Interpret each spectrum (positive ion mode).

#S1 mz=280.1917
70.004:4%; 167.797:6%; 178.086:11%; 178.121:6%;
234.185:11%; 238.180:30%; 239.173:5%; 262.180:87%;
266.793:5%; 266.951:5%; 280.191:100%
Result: Composition C16H26NO3+; not identified further. Retention 2280 s.
Peak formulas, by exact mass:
178.086: C10H12NO2+ (C6H14O lost)
234.185: C15H24NO+ (CH2O2 lost)
238.180: C14H24NO2+ (C2H2O lost)
262.180: C16H24NO2+ (H2O lost)
280.191: C16H26NO3+ precursor

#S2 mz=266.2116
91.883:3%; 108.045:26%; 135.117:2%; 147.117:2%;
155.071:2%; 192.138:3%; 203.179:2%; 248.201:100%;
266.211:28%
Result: C16H28NO2+; most likely C16H27NO2 as [M+H]+. No structure assigned. Retention 2303 s.
Peak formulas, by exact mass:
108.045: C6H6NO+ (C10H22O lost)
248.201: C16H26NO+ (H2O lost)
266.211: C16H28NO2+ precursor

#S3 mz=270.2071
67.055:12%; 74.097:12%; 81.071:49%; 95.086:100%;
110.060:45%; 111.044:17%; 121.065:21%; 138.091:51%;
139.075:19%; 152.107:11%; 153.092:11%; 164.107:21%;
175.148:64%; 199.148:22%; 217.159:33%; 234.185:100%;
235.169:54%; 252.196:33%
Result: C15H28NO3+; most likely C15H27NO3 as [M+H]+. No structure assigned. Retention 2285 s.
Peak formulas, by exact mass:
67.055: C5H7+
74.097: C4H12N+ (C11H16O3 lost)
81.071: C6H9+ (C9H19NO3 lost)
95.086: C7H11+ (C8H17NO3 lost)
110.060: C6H8NO+ (C9H20O2 lost)
111.044: C6H7O2+ (C9H21NO lost)
121.065: C8H9O+ (C7H19NO2 lost)
138.091: C8H12NO+ (C7H16O2 lost)
139.075: C8H11O2+ (C7H17NO lost)
152.107: C9H14NO+ (C6H14O2 lost)
153.092: C9H13O2+ (C6H15NO lost)
175.148: C13H19+ (C2H9NO3 lost)
199.148: C15H19+ (H9NO3 lost)
217.159: C15H21O+ (2 H2O + NH3 lost)
234.185: C15H24NO+ (2 H2O lost)
235.169: C15H23O2+ (H2O + NH3 lost)
252.196: C15H26NO2+ (H2O lost)

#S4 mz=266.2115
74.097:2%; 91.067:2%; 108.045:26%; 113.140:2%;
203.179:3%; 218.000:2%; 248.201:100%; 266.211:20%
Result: C16H28NO2+; most likely C16H27NO2 as [M+H]+. No structure assigned. Retention 2302 s.
Peak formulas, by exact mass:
108.045: C6H6NO+ (C10H22O lost)
248.201: C16H26NO+ (H2O lost)
266.211: C16H28NO2+ precursor

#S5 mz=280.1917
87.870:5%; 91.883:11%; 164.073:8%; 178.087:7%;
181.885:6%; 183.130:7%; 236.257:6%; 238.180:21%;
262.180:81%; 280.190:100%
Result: Composition C16H26NO3+; not identified further. Retention 2284 s.
Peak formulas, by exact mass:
178.087: C10H12NO2+ (C6H14O lost)
238.180: C14H24NO2+ (C2H2O lost)
262.180: C16H24NO2+ (H2O lost)
280.190: C16H26NO3+ precursor
Ranked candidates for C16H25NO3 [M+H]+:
14% CC1CC(O)C23CCCN4CCCC42C(=O)CC3C1O
7% 2-octyl-4,5,6,7-tetrahydro-4,7-epoxyisoindole-1,3-diol, CCCCCCCCn1c(O)c2c(c1O)C1CCC2O1
5% CC1CC(O)C2(CCCN3CCCC32)C2CC(=O)OC12
3% 3-acetyl-5-heptyl-1-hydroxy-2,6-dimethylpyridin-4-one, CCCCCCCc1c(C)n(O)c(C)c(C(C)=O)c1=O
71% not listed

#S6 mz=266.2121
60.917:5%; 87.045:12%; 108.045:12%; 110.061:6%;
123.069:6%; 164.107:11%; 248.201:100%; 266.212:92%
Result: C16H28NO2+; most likely C16H27NO2 as [M+H]+. No structure assigned. Retention 2325 s.
Peak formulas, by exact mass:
87.045: C4H7O2+ (C12H21N lost)
108.045: C6H6NO+ (C10H22O lost)
110.061: C6H8NO+ (C10H20O lost)
164.107: C10H14NO+ (C6H14O lost)
248.201: C16H26NO+ (H2O lost)
266.212: C16H28NO2+ precursor

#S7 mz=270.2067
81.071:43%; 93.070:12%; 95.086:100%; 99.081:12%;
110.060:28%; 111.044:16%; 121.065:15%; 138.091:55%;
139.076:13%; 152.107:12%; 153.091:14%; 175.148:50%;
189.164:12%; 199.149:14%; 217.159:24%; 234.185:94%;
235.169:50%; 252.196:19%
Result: C15H28NO3+; most likely C15H27NO3 as [M+H]+. No structure assigned. Retention 2288 s.
Peak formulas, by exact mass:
81.071: C6H9+ (C9H19NO3 lost)
93.070: C7H9+ (C8H19NO3 lost)
95.086: C7H11+ (C8H17NO3 lost)
99.081: C6H11O+ (C9H17NO2 lost)
110.060: C6H8NO+ (C9H20O2 lost)
111.044: C6H7O2+ (C9H21NO lost)
121.065: C8H9O+ (C7H19NO2 lost)
138.091: C8H12NO+ (C7H16O2 lost)
139.076: C8H11O2+ (C7H17NO lost)
152.107: C9H14NO+ (C6H14O2 lost)
153.091: C9H13O2+ (C6H15NO lost)
175.148: C13H19+ (C2H9NO3 lost)
189.164: C14H21+ (CH7NO3 lost)
199.149: C15H19+ (H9NO3 lost)
217.159: C15H21O+ (2 H2O + NH3 lost)
234.185: C15H24NO+ (2 H2O lost)
235.169: C15H23O2+ (H2O + NH3 lost)
252.196: C15H26NO2+ (H2O lost)

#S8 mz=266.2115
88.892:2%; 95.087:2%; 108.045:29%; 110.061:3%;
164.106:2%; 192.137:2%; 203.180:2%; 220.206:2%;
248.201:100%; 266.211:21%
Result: C16H28NO2+; most likely C16H27NO2 as [M+H]+. No structure assigned. Retention 2300 s.
Peak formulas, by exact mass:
108.045: C6H6NO+ (C10H22O lost)
248.201: C16H26NO+ (H2O lost)
266.211: C16H28NO2+ precursor

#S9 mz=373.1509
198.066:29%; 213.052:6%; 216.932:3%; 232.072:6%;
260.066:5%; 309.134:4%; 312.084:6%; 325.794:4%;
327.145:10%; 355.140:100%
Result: C18H21N4O5+; most likely C18H20N4O5 as [M+H]+. No structure assigned. Likely class: Carboxylic acids and derivatives. Retention 2294 s.
Peak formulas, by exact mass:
198.066: C11H8N3O+ (C7H13NO4 lost)
232.072: C11H10N3O3+ (C7H11NO2 lost)
260.066: C12H10N3O4+ (C6H11NO lost)
309.134: C17H17N4O2+ (CH2O2 + H2O lost)
327.145: C17H19N4O3+ (CH2O2 lost)
355.140: C18H19N4O4+ (H2O lost)

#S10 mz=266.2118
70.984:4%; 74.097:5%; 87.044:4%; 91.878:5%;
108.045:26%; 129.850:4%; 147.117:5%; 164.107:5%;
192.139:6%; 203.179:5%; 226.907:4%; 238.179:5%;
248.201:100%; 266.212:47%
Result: C16H28NO2+; most likely C16H27NO2 as [M+H]+. No structure assigned. Retention 2314 s.
Peak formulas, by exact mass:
74.097: C4H12N+ (C12H16O2 lost)
87.044: C4H7O2+ (C12H21N lost)
108.045: C6H6NO+ (C10H22O lost)
147.117: C11H15+ (C5H13NO2 lost)
164.107: C10H14NO+ (C6H14O lost)
192.139: C12H18NO+ (C4H10O lost)
203.179: C15H23+ (CH5NO2 lost)
248.201: C16H26NO+ (H2O lost)
266.212: C16H28NO2+ precursor

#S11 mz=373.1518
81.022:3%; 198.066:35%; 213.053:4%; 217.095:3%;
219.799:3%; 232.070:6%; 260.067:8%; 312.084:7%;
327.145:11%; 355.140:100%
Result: C18H21N4O5+; most likely C18H20N4O5 as [M+H]+. No structure assigned. Likely class: Carboxylic acids and derivatives. Retention 2279 s.
Peak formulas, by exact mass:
198.066: C11H8N3O+ (C7H13NO4 lost)
260.067: C12H10N3O4+ (C6H11NO lost)
355.140: C18H19N4O4+ (H2O lost)

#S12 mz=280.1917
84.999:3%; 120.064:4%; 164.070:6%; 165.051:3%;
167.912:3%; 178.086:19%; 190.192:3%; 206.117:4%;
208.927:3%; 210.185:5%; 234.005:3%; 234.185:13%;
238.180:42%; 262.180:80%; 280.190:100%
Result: C16H26NO3+; most likely C16H25NO3 as [M+H]+. No structure assigned. Retention 2277 s.
Peak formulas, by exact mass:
178.086: C10H12NO2+ (C6H14O lost)
206.117: C12H16NO2+ (C4H10O lost)
210.185: C13H24NO+ (C3H2O2 lost)
234.185: C15H24NO+ (CH2O2 lost)
238.180: C14H24NO2+ (C2H2O lost)
262.180: C16H24NO2+ (H2O lost)
280.190: C16H26NO3+ precursor

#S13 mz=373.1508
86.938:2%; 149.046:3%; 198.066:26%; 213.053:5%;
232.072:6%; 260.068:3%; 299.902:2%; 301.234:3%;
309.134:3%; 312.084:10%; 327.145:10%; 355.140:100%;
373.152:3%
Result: C18H21N4O5+; most likely C18H20N4O5 as [M+H]+. No structure assigned. Likely class: Carboxylic acids and derivatives. Retention 2295 s.
Peak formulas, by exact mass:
198.066: C11H8N3O+ (C7H13NO4 lost)
232.072: C11H10N3O3+ (C7H11NO2 lost)
327.145: C17H19N4O3+ (CH2O2 lost)
355.140: C18H19N4O4+ (H2O lost)
373.152: C18H21N4O5+ precursor

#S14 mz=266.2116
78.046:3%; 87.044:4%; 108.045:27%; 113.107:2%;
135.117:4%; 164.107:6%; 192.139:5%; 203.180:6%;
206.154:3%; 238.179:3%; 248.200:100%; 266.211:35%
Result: C16H28NO2+; most likely C16H27NO2 as [M+H]+. No structure assigned. Retention 2309 s.
Peak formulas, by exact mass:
87.044: C4H7O2+ (C12H21N lost)
108.045: C6H6NO+ (C10H22O lost)
164.107: C10H14NO+ (C6H14O lost)
192.139: C12H18NO+ (C4H10O lost)
203.180: C15H23+ (CH5NO2 lost)
248.200: C16H26NO+ (H2O lost)
266.211: C16H28NO2+ precursor

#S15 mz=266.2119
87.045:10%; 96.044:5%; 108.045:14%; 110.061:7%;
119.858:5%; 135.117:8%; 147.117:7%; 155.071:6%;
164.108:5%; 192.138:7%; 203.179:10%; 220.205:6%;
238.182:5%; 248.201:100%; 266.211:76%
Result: C16H28NO2+; most likely C16H27NO2 as [M+H]+. No structure assigned. Retention 2320 s.
Peak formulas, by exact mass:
87.045: C4H7O2+ (C12H21N lost)
96.044: C5H6NO+ (C11H22O lost)
108.045: C6H6NO+ (C10H22O lost)
110.061: C6H8NO+ (C10H20O lost)
135.117: C10H15+ (C6H13NO2 lost)
147.117: C11H15+ (C5H13NO2 lost)
164.108: C10H14NO+ (C6H14O lost)
192.138: C12H18NO+ (C4H10O lost)
203.179: C15H23+ (CH5NO2 lost)
248.201: C16H26NO+ (H2O lost)
266.211: C16H28NO2+ precursor

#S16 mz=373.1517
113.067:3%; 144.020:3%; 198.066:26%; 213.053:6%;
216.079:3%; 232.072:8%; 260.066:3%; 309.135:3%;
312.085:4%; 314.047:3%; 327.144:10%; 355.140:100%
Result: C18H21N4O5+; most likely C18H20N4O5 as [M+H]+. No structure assigned. Likely class: Carboxylic acids and derivatives. Retention 2282 s.
Peak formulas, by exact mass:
198.066: C11H8N3O+ (C7H13NO4 lost)
232.072: C11H10N3O3+ (C7H11NO2 lost)
355.140: C18H19N4O4+ (H2O lost)

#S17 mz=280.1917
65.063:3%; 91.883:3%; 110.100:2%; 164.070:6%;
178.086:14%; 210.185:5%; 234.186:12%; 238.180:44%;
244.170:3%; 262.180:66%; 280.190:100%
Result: C16H26NO3+; most likely C16H25NO3 as [M+H]+. No structure assigned. Retention 2276 s.
Peak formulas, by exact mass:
164.070: C9H10NO2+ (C7H16O lost)
178.086: C10H12NO2+ (C6H14O lost)
210.185: C13H24NO+ (C3H2O2 lost)
234.186: C15H24NO+ (CH2O2 lost)
238.180: C14H24NO2+ (C2H2O lost)
244.170: C16H22NO+ (2 H2O lost)
262.180: C16H24NO2+ (H2O lost)
280.190: C16H26NO3+ precursor

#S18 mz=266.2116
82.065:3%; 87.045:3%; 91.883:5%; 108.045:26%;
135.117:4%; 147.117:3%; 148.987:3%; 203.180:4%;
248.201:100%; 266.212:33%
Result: C16H28NO2+; most likely C16H27NO2 as [M+H]+. No structure assigned. Retention 2310 s.
Peak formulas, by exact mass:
108.045: C6H6NO+ (C10H22O lost)
135.117: C10H15+ (C6H13NO2 lost)
203.180: C15H23+ (CH5NO2 lost)
248.201: C16H26NO+ (H2O lost)
266.212: C16H28NO2+ precursor

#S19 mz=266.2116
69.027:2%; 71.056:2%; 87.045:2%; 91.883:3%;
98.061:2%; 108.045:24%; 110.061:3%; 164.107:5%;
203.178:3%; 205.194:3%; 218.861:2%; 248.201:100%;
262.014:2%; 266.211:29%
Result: C16H28NO2+; most likely C16H27NO2 as [M+H]+. No structure assigned. Retention 2306 s.
Peak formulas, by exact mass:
108.045: C6H6NO+ (C10H22O lost)
164.107: C10H14NO+ (C6H14O lost)
248.201: C16H26NO+ (H2O lost)
266.211: C16H28NO2+ precursor

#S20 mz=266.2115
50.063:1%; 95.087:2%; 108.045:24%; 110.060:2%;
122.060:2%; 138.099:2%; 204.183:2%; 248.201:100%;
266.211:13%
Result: C16H28NO2+; most likely C16H27NO2 as [M+H]+. No structure assigned. Retention 2299 s.
Peak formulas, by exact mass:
108.045: C6H6NO+ (C10H22O lost)
248.201: C16H26NO+ (H2O lost)
266.211: C16H28NO2+ precursor

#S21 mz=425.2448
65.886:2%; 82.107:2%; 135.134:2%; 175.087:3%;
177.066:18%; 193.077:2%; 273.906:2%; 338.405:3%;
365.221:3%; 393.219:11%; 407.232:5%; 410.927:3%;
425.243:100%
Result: Composition C25H33N2O4+; not identified further. Retention 2274 s.
Peak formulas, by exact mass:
175.087: C10H11N2O+
177.066: C9H9N2O2+
193.077: C13H9N2+
393.219: C24H29N2O3+ (CH4O lost)
407.232: C25H31N2O3+ (H2O lost)
425.243: C25H33N2O4+ precursor

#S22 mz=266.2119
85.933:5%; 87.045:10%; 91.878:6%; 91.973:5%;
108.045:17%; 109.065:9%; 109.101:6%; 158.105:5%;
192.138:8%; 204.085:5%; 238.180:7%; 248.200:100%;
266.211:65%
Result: C16H28NO2+; most likely C16H27NO2 as [M+H]+. No structure assigned. Retention 2319 s.
Peak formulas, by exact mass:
87.045: C4H7O2+ (C12H21N lost)
108.045: C6H6NO+ (C10H22O lost)
109.065: C7H9O+ (C9H19NO lost)
109.101: C8H13+ (C8H15NO2 lost)
192.138: C12H18NO+ (C4H10O lost)
238.180: C14H24NO2+ (C2H4 lost)
248.200: C16H26NO+ (H2O lost)
266.211: C16H28NO2+ precursor

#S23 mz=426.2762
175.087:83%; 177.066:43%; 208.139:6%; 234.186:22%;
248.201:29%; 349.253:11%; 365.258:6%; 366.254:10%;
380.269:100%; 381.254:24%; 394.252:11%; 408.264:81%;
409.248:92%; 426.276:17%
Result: Composition C25H36N3O3+; not identified further. Retention 2325 s.
Peak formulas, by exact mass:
175.087: C10H11N2O+
177.066: C9H9N2O2+
234.186: C15H24NO+ (C10H12N2O2 lost)
248.201: C16H26NO+ (C9H10N2O2 lost)
365.258: C24H33N2O+ (CH3NO2 lost)
366.254: C23H32N3O+ (C2H4O2 lost)
380.269: C24H34N3O+ (CH2O2 lost)
381.254: C24H33N2O2+ (CH3NO lost)
408.264: C25H34N3O2+ (H2O lost)
409.248: C25H33N2O3+ (NH3 lost)
426.276: C25H36N3O3+ precursor

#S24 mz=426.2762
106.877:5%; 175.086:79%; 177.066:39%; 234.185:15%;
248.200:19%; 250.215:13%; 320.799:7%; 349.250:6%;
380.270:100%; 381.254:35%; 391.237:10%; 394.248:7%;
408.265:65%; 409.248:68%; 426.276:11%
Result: Composition C25H36N3O3+; not identified further. Retention 2322 s.
Peak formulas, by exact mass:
175.086: C10H11N2O+
177.066: C9H9N2O2+
234.185: C15H24NO+ (C10H12N2O2 lost)
248.200: C16H26NO+ (C9H10N2O2 lost)
349.250: C20H33N2O3+ (C5H3N lost)
380.270: C24H34N3O+ (CH2O2 lost)
381.254: C24H33N2O2+ (CH3NO lost)
391.237: C25H31N2O2+ (H2O + NH3 lost)
408.265: C25H34N3O2+ (H2O lost)
409.248: C25H33N2O3+ (NH3 lost)
426.276: C25H36N3O3+ precursor

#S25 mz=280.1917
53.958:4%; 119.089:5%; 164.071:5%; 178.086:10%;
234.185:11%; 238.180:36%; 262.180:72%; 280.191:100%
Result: C16H26NO3+; most likely C16H25NO3 as [M+H]+. No structure assigned. Retention 2279 s.
Peak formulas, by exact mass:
164.071: C9H10NO2+ (C7H16O lost)
178.086: C10H12NO2+ (C6H14O lost)
234.185: C15H24NO+ (CH2O2 lost)
238.180: C14H24NO2+ (C2H2O lost)
262.180: C16H24NO2+ (H2O lost)
280.191: C16H26NO3+ precursor

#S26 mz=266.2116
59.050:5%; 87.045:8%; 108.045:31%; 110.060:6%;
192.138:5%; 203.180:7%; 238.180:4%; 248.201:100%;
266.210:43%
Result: C16H28NO2+; most likely C16H27NO2 as [M+H]+. No structure assigned. Retention 2313 s.
Peak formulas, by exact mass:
59.050: C3H7O+
87.045: C4H7O2+ (C12H21N lost)
108.045: C6H6NO+ (C10H22O lost)
110.060: C6H8NO+ (C10H20O lost)
192.138: C12H18NO+ (C4H10O lost)
203.180: C15H23+ (CH5NO2 lost)
238.180: C14H24NO2+ (C2H4 lost)
248.201: C16H26NO+ (H2O lost)
266.210: C16H28NO2+ precursor

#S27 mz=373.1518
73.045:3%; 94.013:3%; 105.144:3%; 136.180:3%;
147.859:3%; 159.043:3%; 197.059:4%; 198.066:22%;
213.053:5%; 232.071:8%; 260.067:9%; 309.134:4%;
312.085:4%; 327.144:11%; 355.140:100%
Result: C18H21N4O5+; most likely C18H20N4O5 as [M+H]+. No structure assigned. Likely class: Carboxylic acids and derivatives. Retention 2276 s.
Peak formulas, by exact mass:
198.066: C11H8N3O+ (C7H13NO4 lost)
232.071: C11H10N3O3+ (C7H11NO2 lost)
260.067: C12H10N3O4+ (C6H11NO lost)
355.140: C18H19N4O4+ (H2O lost)

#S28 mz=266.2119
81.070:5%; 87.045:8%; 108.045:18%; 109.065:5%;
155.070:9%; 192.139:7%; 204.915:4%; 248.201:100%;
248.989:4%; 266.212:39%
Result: C16H28NO2+; most likely C16H27NO2 as [M+H]+. No structure assigned. Retention 2317 s.
Peak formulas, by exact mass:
81.070: C6H9+ (C10H19NO2 lost)
87.045: C4H7O2+ (C12H21N lost)
108.045: C6H6NO+ (C10H22O lost)
109.065: C7H9O+ (C9H19NO lost)
192.139: C12H18NO+ (C4H10O lost)
248.201: C16H26NO+ (H2O lost)
266.212: C16H28NO2+ precursor

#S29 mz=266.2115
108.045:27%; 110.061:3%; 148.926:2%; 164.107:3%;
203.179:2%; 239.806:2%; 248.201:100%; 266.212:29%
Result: C16H28NO2+; most likely C16H27NO2 as [M+H]+. No structure assigned. Retention 2304 s.
Peak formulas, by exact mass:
108.045: C6H6NO+ (C10H22O lost)
248.201: C16H26NO+ (H2O lost)
266.212: C16H28NO2+ precursor

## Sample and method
Organism: Streptomyces coelicolor
Mass spectrometer: Diones UltiMate 3000
Preparation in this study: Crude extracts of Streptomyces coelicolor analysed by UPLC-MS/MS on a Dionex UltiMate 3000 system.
Data set: Streptomyces data August 2019
